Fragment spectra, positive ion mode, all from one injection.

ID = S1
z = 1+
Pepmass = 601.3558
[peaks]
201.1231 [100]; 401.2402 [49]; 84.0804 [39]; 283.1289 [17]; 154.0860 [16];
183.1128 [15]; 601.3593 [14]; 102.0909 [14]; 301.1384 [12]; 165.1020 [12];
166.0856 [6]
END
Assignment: Putatively deferrioxamine E (C27H48N6O9, [M+H]+): C1(=O)CCC(=O)N(O)CCCCCNC(=O)CCC(=O)N(O)CCCCCNC(=O)CCC(=O)N(O)CCCCCN1. Belongs to Phenylpropanoids and polyketides / Macrolactams. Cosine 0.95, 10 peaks. It comes off at 246 s.
Peak assignments: m/z 84.0804 C5H10N+ | m/z 102.0909 C5H12NO+ | m/z 154.0860 C8H12NO2+ | m/z 165.1020 C9H13N2O+ | m/z 166.0856 C9H12NO2+ | m/z 183.1128 C9H15N2O2+ | m/z 201.1231 C9H17N2O3+ | m/z 301.1384 C13H21N2O6+ | m/z 401.2402 C20H35NO7+• | m/z 601.3593 precursor

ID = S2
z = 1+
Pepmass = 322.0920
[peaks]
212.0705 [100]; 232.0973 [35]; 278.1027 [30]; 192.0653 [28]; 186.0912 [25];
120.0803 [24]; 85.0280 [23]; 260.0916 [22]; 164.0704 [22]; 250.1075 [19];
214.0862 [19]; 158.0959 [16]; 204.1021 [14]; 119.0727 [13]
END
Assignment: Composition C15H16NO7+; not identified further. Confidence 0.99. It comes off at 251 s.
Peak assignments: m/z 85.0280 C4H5O2+ | m/z 119.0727 C8H9N+• | m/z 120.0803 C8H10N+ | m/z 158.0959 C11H12N+ | m/z 164.0704 C9H10NO2+ | m/z 186.0912 C12H12NO+ | m/z 192.0653 C10H10NO3+ | m/z 204.1021 C12H14NO2+ | m/z 212.0705 C13H10NO2+ | m/z 214.0862 C13H12NO2+ | m/z 232.0973 C13H14NO3+ (C2H2O4 lost) | m/z 250.1075 C13H16NO4+ (C2O3 lost) | m/z 260.0916 C14H14NO4+ (CH2O3 lost) | m/z 278.1027 C14H16NO5+ (CO2 lost)

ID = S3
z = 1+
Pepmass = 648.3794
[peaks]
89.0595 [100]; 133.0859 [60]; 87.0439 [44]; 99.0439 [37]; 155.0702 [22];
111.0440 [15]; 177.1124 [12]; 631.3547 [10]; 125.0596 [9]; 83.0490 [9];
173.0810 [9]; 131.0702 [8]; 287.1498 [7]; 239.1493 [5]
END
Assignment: Ion C28H58NO15+, likely [M+NH4]+ of C28H54O15; structure open. Confidence 0.97. It comes off at 253 s.
Structure candidates for C28H54O15 [M+NH4]+, most likely first: 0.14 OCCOCCOCCOCCOCCOCCOC1COC2C(OCCOCCOCCOCCOCCO)COC12 (in silico) | 0.86 something else
Peak assignments: m/z 83.0490 C5H7O+ | m/z 87.0439 C4H7O2+ | m/z 89.0595 C4H9O2+ | m/z 99.0439 C5H7O2+ | m/z 111.0440 C6H7O2+ | m/z 125.0596 C7H9O2+ | m/z 131.0702 C6H11O3+ | m/z 133.0859 C6H13O3+ | m/z 155.0702 C8H11O3+ | m/z 173.0810 C8H13O4+ | m/z 177.1124 C8H17O4+ | m/z 239.1493 C10H23O6+

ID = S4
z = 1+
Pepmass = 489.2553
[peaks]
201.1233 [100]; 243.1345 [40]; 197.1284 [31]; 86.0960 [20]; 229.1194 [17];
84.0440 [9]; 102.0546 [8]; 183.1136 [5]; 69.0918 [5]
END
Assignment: Composition C21H37N4O9+; not identified further. Confidence 0.99. It comes off at 256 s.
Peak assignments: m/z 84.0440 C4H6NO+ | m/z 86.0960 C5H12N+ | m/z 102.0546 C4H8NO2+ | m/z 197.1284 C10H17N2O2+ | m/z 201.1233 C9H17N2O3+

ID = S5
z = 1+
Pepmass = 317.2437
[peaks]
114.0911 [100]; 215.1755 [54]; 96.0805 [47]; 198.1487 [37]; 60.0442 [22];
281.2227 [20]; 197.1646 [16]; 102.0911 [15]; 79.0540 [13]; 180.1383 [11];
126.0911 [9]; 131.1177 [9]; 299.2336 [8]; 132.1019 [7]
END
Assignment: Ion C16H33N2O4+, likely [M+H]+ of C16H32N2O4; structure open. Confidence 0.98. It comes off at 267 s.
Peak assignments: m/z 60.0442 C2H6NO+ | m/z 79.0540 C6H7+ | m/z 96.0805 C6H10N+ | m/z 102.0911 C5H12NO+ | m/z 114.0911 C6H12NO+ | m/z 126.0911 C7H12NO+ | m/z 131.1177 C6H15N2O+ | m/z 132.1019 C6H14NO2+ | m/z 197.1646 C11H21N2O+ | m/z 198.1487 C11H20NO2+ | m/z 215.1755 C11H23N2O2+ | m/z 281.2227 C16H29N2O2+ (2 H2O lost)

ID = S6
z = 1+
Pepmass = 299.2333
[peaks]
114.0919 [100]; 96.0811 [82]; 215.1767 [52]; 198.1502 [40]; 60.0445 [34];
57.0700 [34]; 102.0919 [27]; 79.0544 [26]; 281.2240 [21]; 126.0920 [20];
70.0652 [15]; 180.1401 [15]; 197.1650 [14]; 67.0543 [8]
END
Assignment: Composition C16H31N2O3+; not identified further. This ion alone may not settle the call. Confidence 0.94. It comes off at 268 s.
Peak assignments: m/z 57.0700 C4H9+ | m/z 60.0445 C2H6NO+ | m/z 67.0543 C5H7+ | m/z 70.0652 C4H8N+ | m/z 79.0544 C6H7+ | m/z 96.0811 C6H10N+ | m/z 102.0919 C5H12NO+ | m/z 114.0919 C6H12NO+ | m/z 126.0920 C7H12NO+ | m/z 197.1650 C11H21N2O+

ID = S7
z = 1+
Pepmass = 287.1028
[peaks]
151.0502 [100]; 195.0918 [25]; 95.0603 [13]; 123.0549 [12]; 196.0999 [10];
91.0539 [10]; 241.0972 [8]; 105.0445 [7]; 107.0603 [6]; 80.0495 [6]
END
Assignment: Ion C15H15N2O4+, likely [M+H]+ of C15H14N2O4; structure open. Confidence 0.99. It comes off at 269 s.
Peak assignments: m/z 80.0495 C5H6N+ | m/z 91.0539 C7H7+ | m/z 95.0603 C5H7N2+ | m/z 105.0445 C6H5N2+ | m/z 107.0603 C6H7N2+ | m/z 123.0549 C6H7N2O+ | m/z 151.0502 C7H7N2O2+ | m/z 195.0918 C13H11N2+ (C2H4O4 lost) | m/z 196.0999 C13H12N2+• | m/z 241.0972 C14H13N2O2+ (CH2O2 lost)

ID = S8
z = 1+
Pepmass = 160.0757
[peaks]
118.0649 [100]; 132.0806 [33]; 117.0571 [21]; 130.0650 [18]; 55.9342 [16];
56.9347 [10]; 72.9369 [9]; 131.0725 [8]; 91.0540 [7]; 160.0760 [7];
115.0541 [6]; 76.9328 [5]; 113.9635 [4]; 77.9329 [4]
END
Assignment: Composition C10H10NO+; not identified further. Class: Indoles and derivatives. Confidence 1.00. It comes off at 270 s.
Peak assignments: m/z 91.0540 C7H7+ (C3H3NO lost) | m/z 115.0541 C9H7+ (CH3NO lost) | m/z 117.0571 C8H7N+• | m/z 118.0649 C8H8N+ (C2H2O lost) | m/z 130.0650 C9H8N+ (CH2O lost) | m/z 132.0806 C9H10N+ (CO lost) | m/z 160.0760 precursor

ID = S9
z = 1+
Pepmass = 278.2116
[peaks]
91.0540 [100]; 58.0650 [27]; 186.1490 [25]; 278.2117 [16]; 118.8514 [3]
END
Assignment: Ion C17H28NO2+, likely [M]+ of C17H28NO2; structure open. Class: Benzene and substituted derivatives. Confidence 0.91. It comes off at 272 s.
Structure candidates for C17H28NO2 [M]+, most likely first: 0.24 C[N+](C)(CCCCCCCC(=O)O)Cc1ccccc1 (in silico) | 0.76 something else
Peak assignments: m/z 58.0650 C3H8N+ | m/z 91.0540 C7H7+ | m/z 186.1490 C10H20NO2+ (C7H8 lost) | m/z 278.2117 precursor

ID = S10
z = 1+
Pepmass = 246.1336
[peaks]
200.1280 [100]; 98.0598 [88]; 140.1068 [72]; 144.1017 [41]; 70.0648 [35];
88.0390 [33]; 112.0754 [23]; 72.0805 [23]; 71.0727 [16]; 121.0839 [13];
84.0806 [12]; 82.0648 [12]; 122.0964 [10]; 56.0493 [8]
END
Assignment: Ion C11H20NO5+, likely [M+H]+ of C11H19NO5; structure open. Class: Carboxylic acids and derivatives. Confidence 0.99. It comes off at 276 s.
Peak assignments: m/z 56.0493 C3H6N+ | m/z 70.0648 C4H8N+ | m/z 72.0805 C4H10N+ | m/z 82.0648 C5H8N+ | m/z 84.0806 C5H10N+ | m/z 88.0390 C3H6NO2+ | m/z 98.0598 C5H8NO+ | m/z 112.0754 C6H10NO+ | m/z 122.0964 C8H12N+ | m/z 140.1068 C8H14NO+ | m/z 144.1017 C7H14NO2+ | m/z 200.1280 C10H18NO3+ (CH2O2 lost)

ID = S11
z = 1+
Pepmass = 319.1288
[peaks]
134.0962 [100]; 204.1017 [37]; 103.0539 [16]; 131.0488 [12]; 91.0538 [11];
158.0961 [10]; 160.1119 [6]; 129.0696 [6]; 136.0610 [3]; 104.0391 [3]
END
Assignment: Ion C16H19N2O5+; neutral C16H18N2O5, RDBE 9; structure open. It comes off at 283 s.
Peak assignments: m/z 91.0538 C7H7+ | m/z 103.0539 C8H7+ | m/z 129.0696 C10H9+ | m/z 131.0488 C9H7O+ | m/z 134.0962 C9H12N+ | m/z 158.0961 C11H12N+ | m/z 160.1119 C11H14N+ | m/z 204.1017 C12H14NO2+

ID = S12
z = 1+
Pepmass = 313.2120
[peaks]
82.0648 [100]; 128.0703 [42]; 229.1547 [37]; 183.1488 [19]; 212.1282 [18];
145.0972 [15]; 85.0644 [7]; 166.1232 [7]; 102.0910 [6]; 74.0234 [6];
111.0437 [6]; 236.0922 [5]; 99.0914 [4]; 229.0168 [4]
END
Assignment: Ion C16H29N2O4+, likely [M+H]+ of C16H28N2O4; structure open. Class: Carboxylic acids and derivatives. Confidence 0.95. It comes off at 283 s.
Peak assignments: m/z 74.0234 C2H4NO2+ | m/z 82.0648 C5H8N+ | m/z 85.0644 C5H9O+ | m/z 99.0914 C5H11N2+ | m/z 102.0910 C5H12NO+ | m/z 111.0437 C6H7O2+ | m/z 128.0703 C6H10NO2+ | m/z 145.0972 C6H13N2O2+ | m/z 166.1232 C10H16NO+ | m/z 183.1488 C10H19N2O+ | m/z 212.1282 C11H18NO3+ | m/z 229.1547 C11H21N2O3+ (C5H8O lost)

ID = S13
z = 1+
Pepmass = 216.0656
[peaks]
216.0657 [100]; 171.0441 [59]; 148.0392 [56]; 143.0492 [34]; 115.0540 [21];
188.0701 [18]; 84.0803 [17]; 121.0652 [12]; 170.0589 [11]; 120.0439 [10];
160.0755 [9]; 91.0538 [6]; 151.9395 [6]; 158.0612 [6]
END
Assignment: Ion C12H10NO3+, likely [M+H]+ of C12H9NO3; structure open. Confidence 0.86. It comes off at 296 s.
Peak assignments: m/z 91.0538 C7H7+ | m/z 115.0540 C9H7+ | m/z 120.0439 C7H6NO+ (C5H4O2 lost) | m/z 143.0492 C10H7O+ (C2H3NO2 lost) | m/z 148.0392 C8H6NO2+ (C4H4O lost) | m/z 160.0755 C10H10NO+ (C2O2 lost) | m/z 170.0589 C11H8NO+ (CH2O2 lost) | m/z 171.0441 C11H7O2+ (CH3NO lost) | m/z 188.0701 C11H10NO2+ (CO lost) | m/z 216.0657 precursor

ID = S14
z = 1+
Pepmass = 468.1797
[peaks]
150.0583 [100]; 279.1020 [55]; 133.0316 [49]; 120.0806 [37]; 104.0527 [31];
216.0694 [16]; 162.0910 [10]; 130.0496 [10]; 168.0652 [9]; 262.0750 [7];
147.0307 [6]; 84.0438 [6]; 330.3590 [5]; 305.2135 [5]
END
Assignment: Ion C21H30N3O7S+, likely [M+H]+ of C21H29N3O7S; structure open. Class: Carboxylic acids and derivatives. Confidence 0.99. It comes off at 299 s.
Structure candidates for C21H29N3O7S [M+H]+, most likely first: 0.22 CSCCC(NC(=O)CCC(NC(=O)C(Cc1ccccc1)NC(C)=O)C(=O)O)C(=O)O (in silico) | 0.78 something else
Peak assignments: m/z 84.0438 C4H6NO+ | m/z 104.0527 C4H10NS+ | m/z 120.0806 C8H10N+ | m/z 130.0496 C5H8NO3+ | m/z 133.0316 C5H9O2S+ | m/z 150.0583 C5H12NO2S+ | m/z 162.0910 C10H12NO+ | m/z 168.0652 C8H10NO3+ | m/z 279.1020 C18H15O3+

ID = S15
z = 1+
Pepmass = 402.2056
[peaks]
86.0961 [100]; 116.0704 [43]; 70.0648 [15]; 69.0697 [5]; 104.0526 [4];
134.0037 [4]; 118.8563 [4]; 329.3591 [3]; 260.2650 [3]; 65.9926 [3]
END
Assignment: Ion C18H32N3O5S+, likely [M+H]+ of C18H31N3O5S; structure open. Class: Carboxylic acids and derivatives. Confidence 0.95. It comes off at 301 s.
Structure candidates for C18H31N3O5S [M+H]+, most likely first: 0.20 CCC(C)C(NC(=O)C(CCSC)NC(C)=O)C(=O)N1CCCC1C(=O)O (in silico) | 0.03 CSCCC(NC(C)=O)C(=O)NC(CC(C)C)C(=O)N1CCCC1C(=O)O (in silico) | 0.77 something else
Peak assignments: m/z 69.0697 C5H9+ | m/z 70.0648 C4H8N+ | m/z 86.0961 C5H12N+ | m/z 116.0704 C5H10NO2+

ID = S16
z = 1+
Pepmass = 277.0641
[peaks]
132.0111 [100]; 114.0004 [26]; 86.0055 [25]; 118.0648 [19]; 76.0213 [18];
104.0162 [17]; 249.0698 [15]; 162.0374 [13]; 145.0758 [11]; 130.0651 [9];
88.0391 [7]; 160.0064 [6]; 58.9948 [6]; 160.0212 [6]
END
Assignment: Ion C13H13N2O3S+, likely [M+H]+ of C13H12N2O3S; structure open. Confidence 0.83. It comes off at 301 s.
Structure candidates for C13H12N2O3S [M+H]+, most likely first: 0.09 O=C(O)C1CSC(c2c[nH]c3ccccc23)C(=O)N1 (in silico) | 0.04 O=C(O)C1CSC(=O)C(c2c[nH]c3ccccc23)N1 (in silico) | 0.87 something else
Peak assignments: m/z 58.9948 C2H3S+ | m/z 76.0213 C2H6NS+ | m/z 86.0055 C3H4NS+ | m/z 88.0391 C3H6NO2+ | m/z 104.0162 C3H6NOS+ | m/z 114.0004 C4H4NOS+ | m/z 118.0648 C8H8N+ | m/z 130.0651 C9H8N+ | m/z 132.0111 C4H6NO2S+ | m/z 145.0758 C9H9N2+ | m/z 160.0064 C5H6NO3S+ | m/z 160.0212 C9H6NS+ | m/z 162.0374 C9H8NS+

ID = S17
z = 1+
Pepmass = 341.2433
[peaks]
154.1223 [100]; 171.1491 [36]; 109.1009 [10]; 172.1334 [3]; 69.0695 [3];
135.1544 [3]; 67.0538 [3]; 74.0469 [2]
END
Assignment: Tentative composition C18H33N2O4+. Confidence 0.79. It comes off at 306 s.
Peak assignments: m/z 109.1009 C8H13+ | m/z 154.1223 C9H16NO+ | m/z 171.1491 C9H19N2O+

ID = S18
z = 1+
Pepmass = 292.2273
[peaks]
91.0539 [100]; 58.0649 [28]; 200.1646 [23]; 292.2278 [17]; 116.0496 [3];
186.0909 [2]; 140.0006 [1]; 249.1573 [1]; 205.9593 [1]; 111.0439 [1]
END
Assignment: Ion C18H30NO2+, likely [M]+ of C18H30NO2; structure open. Class: Benzene and substituted derivatives. Confidence 0.92. It comes off at 310 s.
Structure candidates for C18H30NO2 [M]+, most likely first: 0.13 C[N+](C)(CCCCCCCCC(=O)O)Cc1ccccc1 (in silico) | 0.87 something else
Peak assignments: m/z 58.0649 C3H8N+ | m/z 91.0539 C7H7+ | m/z 200.1646 C11H22NO2+ (C7H8 lost) | m/z 292.2278 precursor

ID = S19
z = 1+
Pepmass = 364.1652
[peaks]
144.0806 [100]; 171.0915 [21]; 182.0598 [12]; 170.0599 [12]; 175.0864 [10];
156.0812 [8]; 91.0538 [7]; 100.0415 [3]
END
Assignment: Ion C21H22N3O3+, likely [M+H]+ of C21H21N3O3; structure open. Class: Carboxylic acids and derivatives. Confidence 1.00. It comes off at 313 s.
Structure candidates for C21H21N3O3 [M+H]+, most likely first: 0.15 O=C(O)C(Cc1ccccc1)NC(=O)C1Cc2c([nH]c3ccccc23)CN1 (in silico) | 0.04 O=C(O)C(Cc1ccccc1)NC(=O)N1CCc2c([nH]c3ccccc23)C1 | 0.81 something else
Peak assignments: m/z 91.0538 C7H7+ | m/z 144.0806 C10H10N+ | m/z 156.0812 C11H10N+ | m/z 170.0599 C11H8NO+ | m/z 171.0915 C11H11N2+ | m/z 175.0864 C10H11N2O+ | m/z 182.0598 C12H8NO+

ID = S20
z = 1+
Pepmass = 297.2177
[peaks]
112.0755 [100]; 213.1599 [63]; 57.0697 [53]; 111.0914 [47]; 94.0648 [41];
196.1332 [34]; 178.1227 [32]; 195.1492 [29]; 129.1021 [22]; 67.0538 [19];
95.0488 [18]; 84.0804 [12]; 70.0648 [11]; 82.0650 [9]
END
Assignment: Composition C16H29N2O3+; not identified further. Confidence 0.99. It comes off at 317 s.
Peak assignments: m/z 57.0697 C4H9+ | m/z 67.0538 C5H7+ | m/z 70.0648 C4H8N+ | m/z 82.0650 C5H8N+ | m/z 84.0804 C5H10N+ | m/z 94.0648 C6H8N+ | m/z 95.0488 C6H7O+ | m/z 111.0914 C6H11N2+ | m/z 112.0755 C6H10NO+ | m/z 129.1021 C6H13N2O+ | m/z 178.1227 C11H16NO+ | m/z 195.1492 C11H19N2O+ | m/z 196.1332 C11H18NO2+ | m/z 213.1599 C11H21N2O2+ (C5H8O lost)

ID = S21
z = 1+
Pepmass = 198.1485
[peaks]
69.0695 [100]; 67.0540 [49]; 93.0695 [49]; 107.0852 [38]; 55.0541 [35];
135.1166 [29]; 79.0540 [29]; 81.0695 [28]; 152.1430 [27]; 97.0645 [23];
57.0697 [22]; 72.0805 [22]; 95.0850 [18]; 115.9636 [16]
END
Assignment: Composition C11H20NO2+; not identified further. Confidence 0.98. It comes off at 326 s.
Peak assignments: m/z 55.0541 C4H7+ | m/z 57.0697 C4H9+ | m/z 67.0540 C5H7+ | m/z 69.0695 C5H9+ | m/z 72.0805 C4H10N+ | m/z 79.0540 C6H7+ | m/z 81.0695 C6H9+ | m/z 93.0695 C7H9+ | m/z 95.0850 C7H11+ | m/z 97.0645 C6H9O+ | m/z 107.0852 C8H11+ (C3H9NO2 lost) | m/z 135.1166 C10H15+ (CH5NO2 lost) | m/z 152.1430 C10H18N+ (CH2O2 lost)

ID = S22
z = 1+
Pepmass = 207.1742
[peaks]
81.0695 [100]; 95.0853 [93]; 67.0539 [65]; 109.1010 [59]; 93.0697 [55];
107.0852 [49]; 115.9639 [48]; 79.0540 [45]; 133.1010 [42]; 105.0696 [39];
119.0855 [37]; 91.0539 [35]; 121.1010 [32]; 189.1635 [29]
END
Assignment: Composition C14H23O+; not identified further. Confidence 1.00. It comes off at 353 s.
Peak assignments: m/z 67.0539 C5H7+ | m/z 79.0540 C6H7+ | m/z 81.0695 C6H9+ | m/z 91.0539 C7H7+ | m/z 93.0697 C7H9+ | m/z 95.0853 C7H11+ | m/z 105.0696 C8H9+ | m/z 107.0852 C8H11+ | m/z 109.1010 C8H13+ (C6H10O lost) | m/z 119.0855 C9H11+ (C5H12O lost) | m/z 121.1010 C9H13+ (C5H10O lost) | m/z 133.1010 C10H13+ (C4H10O lost) | m/z 189.1635 C14H21+ (H2O lost)

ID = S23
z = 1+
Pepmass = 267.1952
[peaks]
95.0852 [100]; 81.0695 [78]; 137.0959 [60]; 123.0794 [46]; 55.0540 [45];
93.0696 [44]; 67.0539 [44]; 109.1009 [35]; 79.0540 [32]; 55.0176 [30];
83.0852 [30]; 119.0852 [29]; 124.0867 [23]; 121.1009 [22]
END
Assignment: Level 3: related to FA 18:4;O, with -C2H2 (-26.0157 Da). Likely C16H26O3, observed as [M+H]+. Most simply C2H2 fewer, position undetermined. The link is tentative. It comes off at 384 s.
Peak assignments: m/z 55.0176 C3H3O+ | m/z 55.0540 C4H7+ | m/z 67.0539 C5H7+ | m/z 79.0540 C6H7+ | m/z 81.0695 C6H9+ | m/z 83.0852 C6H11+ | m/z 93.0696 C7H9+ | m/z 95.0852 C7H11+ | m/z 109.1009 C8H13+ | m/z 119.0852 C9H11+ | m/z 121.1009 C9H13+ | m/z 123.0794 C8H11O+ | m/z 137.0959 C9H13O+

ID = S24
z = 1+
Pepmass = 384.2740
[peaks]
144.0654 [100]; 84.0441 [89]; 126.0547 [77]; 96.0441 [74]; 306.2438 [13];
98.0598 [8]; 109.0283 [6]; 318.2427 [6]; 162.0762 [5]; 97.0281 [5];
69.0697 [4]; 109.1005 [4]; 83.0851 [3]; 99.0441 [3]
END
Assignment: Composition C21H38NO5+; not identified further. Class: Organooxygen compounds. Confidence 0.95. It comes off at 386 s.
Peak assignments: m/z 69.0697 C5H9+ | m/z 84.0441 C4H6NO+ | m/z 96.0441 C5H6NO+ | m/z 97.0281 C5H5O2+ | m/z 98.0598 C5H8NO+ | m/z 109.0283 C6H5O2+ | m/z 109.1005 C8H13+ | m/z 126.0547 C6H8NO2+ | m/z 144.0654 C6H10NO3+ | m/z 162.0762 C6H12NO4+ | m/z 318.2427 C20H32NO2+ (CH6O3 lost)

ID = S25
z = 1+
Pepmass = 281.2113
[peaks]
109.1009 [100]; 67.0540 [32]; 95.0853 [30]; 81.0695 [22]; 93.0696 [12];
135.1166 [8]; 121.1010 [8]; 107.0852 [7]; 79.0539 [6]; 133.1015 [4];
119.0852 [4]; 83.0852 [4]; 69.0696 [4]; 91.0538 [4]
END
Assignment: Composition C17H29O3+; not identified further. Confidence 0.98. It comes off at 388 s.
Peak assignments: m/z 67.0540 C5H7+ | m/z 79.0539 C6H7+ | m/z 81.0695 C6H9+ | m/z 93.0696 C7H9+ | m/z 95.0853 C7H11+ | m/z 107.0852 C8H11+ | m/z 109.1009 C8H13+ | m/z 119.0852 C9H11+ | m/z 121.1010 C9H13+ | m/z 133.1015 C10H13+ | m/z 135.1166 C10H15+

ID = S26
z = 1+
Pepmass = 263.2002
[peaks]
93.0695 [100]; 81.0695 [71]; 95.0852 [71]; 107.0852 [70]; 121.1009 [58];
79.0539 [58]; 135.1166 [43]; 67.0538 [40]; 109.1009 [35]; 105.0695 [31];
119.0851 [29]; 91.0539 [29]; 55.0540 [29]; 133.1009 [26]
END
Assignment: Composition C17H27O2+; not identified further. Class: Fatty Acyls. Confidence 1.00. It comes off at 389 s.
Peak assignments: m/z 55.0540 C4H7+ | m/z 67.0538 C5H7+ | m/z 79.0539 C6H7+ | m/z 81.0695 C6H9+ | m/z 91.0539 C7H7+ | m/z 93.0695 C7H9+ | m/z 95.0852 C7H11+ | m/z 105.0695 C8H9+ | m/z 107.0852 C8H11+ | m/z 109.1009 C8H13+ | m/z 119.0851 C9H11+ | m/z 121.1009 C9H13+ | m/z 133.1009 C10H13+ | m/z 135.1166 C10H15+

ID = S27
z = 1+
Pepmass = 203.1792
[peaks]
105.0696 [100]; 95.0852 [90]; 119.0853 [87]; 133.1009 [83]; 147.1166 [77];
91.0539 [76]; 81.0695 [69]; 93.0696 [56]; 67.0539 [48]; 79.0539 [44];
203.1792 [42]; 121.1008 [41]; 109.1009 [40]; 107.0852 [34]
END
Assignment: Composition C15H23+; not identified further. Confidence 1.00. It comes off at 393 s.
Peak assignments: m/z 67.0539 C5H7+ | m/z 79.0539 C6H7+ | m/z 81.0695 C6H9+ | m/z 91.0539 C7H7+ | m/z 93.0696 C7H9+ | m/z 95.0852 C7H11+ | m/z 105.0696 C8H9+ (C7H14 lost) | m/z 107.0852 C8H11+ (C7H12 lost) | m/z 109.1009 C8H13+ (C7H10 lost) | m/z 119.0853 C9H11+ (C6H12 lost) | m/z 121.1008 C9H13+ (C6H10 lost) | m/z 133.1009 C10H13+ (C5H10 lost) | m/z 147.1166 C11H15+ (C4H8 lost) | m/z 203.1792 precursor

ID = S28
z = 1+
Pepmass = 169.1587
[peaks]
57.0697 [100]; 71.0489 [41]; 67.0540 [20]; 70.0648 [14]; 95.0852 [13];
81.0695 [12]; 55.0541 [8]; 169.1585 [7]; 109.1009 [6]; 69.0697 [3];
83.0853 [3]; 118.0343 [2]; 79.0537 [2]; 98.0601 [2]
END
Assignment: Level 4: C11H20O | [M+H]+. It comes off at 398 s.
Peak assignments: m/z 55.0541 C4H7+ | m/z 57.0697 C4H9+ | m/z 67.0540 C5H7+ | m/z 71.0489 C4H7O+ (C7H14 lost) | m/z 81.0695 C6H9+ (C5H12O lost) | m/z 95.0852 C7H11+ (C4H10O lost) | m/z 109.1009 C8H13+ (C3H8O lost) | m/z 169.1585 precursor

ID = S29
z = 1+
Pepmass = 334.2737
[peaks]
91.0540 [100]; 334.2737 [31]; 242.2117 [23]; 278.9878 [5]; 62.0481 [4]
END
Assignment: Composition C21H36NO2+; not identified further. Confidence 0.99. It comes off at 417 s.
Structure candidates, most likely first: 0.40 benzyl-(2-decoxy-2-oxoethyl)-dimethylazanium, CCCCCCCCCCOC(=O)C[N+](C)(C)Cc1ccccc1 as [M]+ | 0.16 benzyl N-tridecylcarbamate, CCCCCCCCCCCCCNC(=O)OCc1ccccc1 as [M+H]+ | 0.05 benzyl-dimethyl-(3-nonoxy-3-oxopropyl)azanium, CCCCCCCCCOC(=O)CC[N+](C)(C)Cc1ccccc1 as [M]+ | 0.39 something else
Peak assignments: m/z 91.0540 C7H7+ | m/z 242.2117 C14H28NO2+ (C7H8 lost) | m/z 334.2737 precursor

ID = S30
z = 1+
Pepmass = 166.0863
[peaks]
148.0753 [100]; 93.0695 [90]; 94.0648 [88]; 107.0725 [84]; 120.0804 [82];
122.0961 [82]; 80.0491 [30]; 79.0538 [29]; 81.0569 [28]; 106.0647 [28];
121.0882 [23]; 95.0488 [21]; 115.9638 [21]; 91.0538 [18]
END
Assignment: Ion C9H12NO2+, likely [M+H]+ of C9H11NO2; structure open. Confidence 0.87. It comes off at 418 s.
Peak assignments: m/z 79.0538 C6H7+ (C3H5NO2 lost) | m/z 80.0491 C5H6N+ (C4H6O2 lost) | m/z 91.0538 C7H7+ (C2H5NO2 lost) | m/z 93.0695 C7H9+ (C2H3NO2 lost) | m/z 94.0648 C6H8N+ (C3H4O2 lost) | m/z 95.0488 C6H7O+ (C3H5NO lost) | m/z 106.0647 C7H8N+ (C2H4O2 lost) | m/z 107.0725 C7H9N+• | m/z 120.0804 C8H10N+ (CH2O2 lost) | m/z 121.0882 C8H11N+• | m/z 122.0961 C8H12N+ (CO2 lost) | m/z 148.0753 C9H10NO+ (H2O lost)

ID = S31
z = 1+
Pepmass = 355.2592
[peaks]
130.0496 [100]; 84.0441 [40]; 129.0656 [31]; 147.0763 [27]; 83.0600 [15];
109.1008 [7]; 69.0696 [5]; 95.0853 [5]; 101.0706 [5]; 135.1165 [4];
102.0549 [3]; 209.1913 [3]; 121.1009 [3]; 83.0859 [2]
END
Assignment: Ion C19H35N2O4+, likely [M+H]+ of C19H34N2O4; structure open. Class: Carboxylic acids and derivatives. Confidence 0.97. It comes off at 431 s.
Peak assignments: m/z 69.0696 C5H9+ | m/z 83.0600 C4H7N2+ | m/z 84.0441 C4H6NO+ | m/z 95.0853 C7H11+ | m/z 101.0706 C4H9N2O+ | m/z 109.1008 C8H13+ | m/z 129.0656 C5H9N2O2+ | m/z 130.0496 C5H8NO3+ | m/z 135.1165 C10H15+ | m/z 147.0763 C5H11N2O3+

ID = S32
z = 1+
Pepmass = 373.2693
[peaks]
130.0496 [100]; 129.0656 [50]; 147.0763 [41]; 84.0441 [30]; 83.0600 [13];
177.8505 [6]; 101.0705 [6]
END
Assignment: Ion C19H37N2O5+, likely [M+H]+ of C19H36N2O5; structure open. Class: Carboxylic acids and derivatives. Confidence 1.00. It comes off at 432 s.
Structure candidates for C19H36N2O5 [M+H]+, most likely first: 0.12 3-hydroxytetradecanoyl glutamine, CCCCCCCCCCCC(O)CC(=O)NC(CCC(N)=O)C(=O)O (in silico) | 0.88 something else
Peak assignments: m/z 83.0600 C4H7N2+ | m/z 84.0441 C4H6NO+ | m/z 101.0705 C4H9N2O+ | m/z 129.0656 C5H9N2O2+ | m/z 130.0496 C5H8NO3+ | m/z 147.0763 C5H11N2O3+

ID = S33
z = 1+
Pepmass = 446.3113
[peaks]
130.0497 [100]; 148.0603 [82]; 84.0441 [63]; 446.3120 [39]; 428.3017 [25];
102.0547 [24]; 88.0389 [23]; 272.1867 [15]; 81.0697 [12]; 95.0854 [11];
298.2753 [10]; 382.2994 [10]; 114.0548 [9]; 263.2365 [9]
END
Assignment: Ion C23H44NO7+, likely [M+H]+ of C23H43NO7; structure open. Class: Carboxylic acids and derivatives. Confidence 0.95. It comes off at 452 s.
Structure candidates for C23H43NO7 [M+H]+, most likely first: 0.06 CCCCCCCCC(O)C(O)CCCCCCCC(=O)NC(CCC(=O)O)C(=O)O (in silico) | 0.05 O=C(O)CCC(NC(=O)CC(O)CCCCCCCCCCCCCCCO)C(=O)O (in silico) | 0.05 CCCCCC(OC(=O)CCC(N)C(=O)O)C(O)CCCCCCCCCCC(=O)O | 0.84 something else
Peak assignments: m/z 81.0697 C6H9+ | m/z 84.0441 C4H6NO+ | m/z 88.0389 C3H6NO2+ | m/z 95.0854 C7H11+ | m/z 102.0547 C4H8NO2+ | m/z 114.0548 C5H8NO2+ | m/z 130.0497 C5H8NO3+ | m/z 148.0603 C5H10NO4+ | m/z 263.2365 C18H31O+ | m/z 446.3120 precursor

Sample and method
Organism or sample type: Amycolatopsis japonicum
Mass spectrometer: Orbitrap ID-X
Preparation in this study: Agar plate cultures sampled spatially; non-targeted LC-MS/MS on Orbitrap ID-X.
Genotype: EDDS gene deletion mutant
Setting: agar plate
Dataset: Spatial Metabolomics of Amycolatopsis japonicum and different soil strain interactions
